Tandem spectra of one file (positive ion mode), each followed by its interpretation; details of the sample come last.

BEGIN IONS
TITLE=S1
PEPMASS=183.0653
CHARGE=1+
183.0654 9 C9H11O4+ (precursor)
155.0703 34 C8H11O3+ (CO lost)
140.0468 29 C7H8O3+•
123.0441 100 C7H7O2+ (C2H4O2 lost)
105.0448 3
95.0492 80 C6H7O+ (C3H4O3 lost)
END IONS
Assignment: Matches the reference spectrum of Syringaldehyde. Formula C9H10O4, ion [M+H]+, structure COc1cc(C=O)cc(OC)c1O. tR 2.6 min.

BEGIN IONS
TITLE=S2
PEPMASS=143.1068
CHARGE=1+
143.1067 86 C8H15O2+ (precursor)
128.0621 8
125.0962 77 C8H13O+ (H2O lost)
120.0239 7
107.0856 100 C8H11+ (2 H2O lost)
99.0805 7 C6H11O+ (C2H4O lost)
99.0442 8 C5H7O2+ (C3H8 lost)
97.1013 39 C7H13+ (CH2O2 lost)
97.0646 7 C6H9O+ (C2H6O lost)
85.0650 82 C5H9O+ (C3H6O lost)
83.0856 19 C6H11+ (C2H4O2 lost)
83.0493 22 C5H7O+ (C3H8O lost)
81.0701 11 C6H9+ (C2H6O2 lost)
79.0544 9 C6H7+ (C2H8O2 lost)
END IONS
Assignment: Ion C8H15O2+, likely [M+H]+ of C8H14O2; structure open. Confidence 0.80. tR 2.6 min.

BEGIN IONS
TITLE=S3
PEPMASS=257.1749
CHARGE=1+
199.0960 19 C10H15O4+ (C4H10 lost)
181.1220 14 C11H17O2+ (C3H8O2 lost)
163.1116 16 C11H15O+ (C3H10O3 lost)
153.0910 9 C9H13O2+
125.0958 9 C8H13O+
119.0852 11 C9H11+
111.0805 100 C7H11O+
109.0650 12 C7H9O+
99.0443 10 C5H7O2+
97.0649 9 C6H9O+
95.0856 15 C7H11+
95.0492 14 C6H7O+
93.0702 13 C7H9+
81.0700 10 C6H9+
END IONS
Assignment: Composition C14H25O4+; not identified further. Confidence 0.98. tR 2.7 min.

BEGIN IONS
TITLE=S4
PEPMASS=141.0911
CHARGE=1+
141.0910 38 C8H13O2+ (precursor)
123.1168 7
123.0805 48 C8H11O+ (H2O lost)
113.0961 12 C7H13O+ (CO lost)
113.0598 15 C6H9O2+ (C2H4 lost)
99.0805 9 C6H11O+ (C2H2O lost)
99.0440 5 C5H7O2+ (C3H6 lost)
97.0649 73 C6H9O+ (C2H4O lost)
95.0856 100 C7H11+ (CH2O2 lost)
95.0493 11 C6H7O+ (C2H6O lost)
93.0701 6 C7H9+ (CH4O2 lost)
85.0649 6 C5H9O+ (C3H4O lost)
81.0701 33 C6H9+ (C2H4O2 lost)
79.0545 8 C6H7+ (C2H6O2 lost)
END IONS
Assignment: Composition C8H13O2+; not identified further. Confidence 1.00. tR 2.7 min.

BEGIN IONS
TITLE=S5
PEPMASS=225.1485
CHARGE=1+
225.1477 32 C13H21O3+ (precursor)
207.1381 100 C13H19O2+ (H2O lost)
189.1276 29 C13H17O+ (2 H2O lost)
165.0909 23 C10H13O2+ (C3H8O lost)
149.0963 65 C10H13O+ (C3H8O2 lost)
137.0961 36 C9H13O+ (C4H8O2 lost)
123.0806 67 C8H11O+
121.1012 23 C9H13+
111.0805 30 C7H11O+
109.0649 42 C7H9O+
107.0857 26 C8H11+
99.0442 69 C5H7O2+
95.0857 24 C7H11+
95.0492 95 C6H7O+
END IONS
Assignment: Ion C13H21O3+, likely [M+H]+ of C13H20O3; structure open. Confidence 0.89. tR 2.7 min.

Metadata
Organism listed for the study: Homo sapiens
MS platform: Q Exactive
Study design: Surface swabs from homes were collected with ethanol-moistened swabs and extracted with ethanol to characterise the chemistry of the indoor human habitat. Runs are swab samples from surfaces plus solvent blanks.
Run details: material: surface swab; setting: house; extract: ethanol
Title: Homechem LCMS data
MassIVE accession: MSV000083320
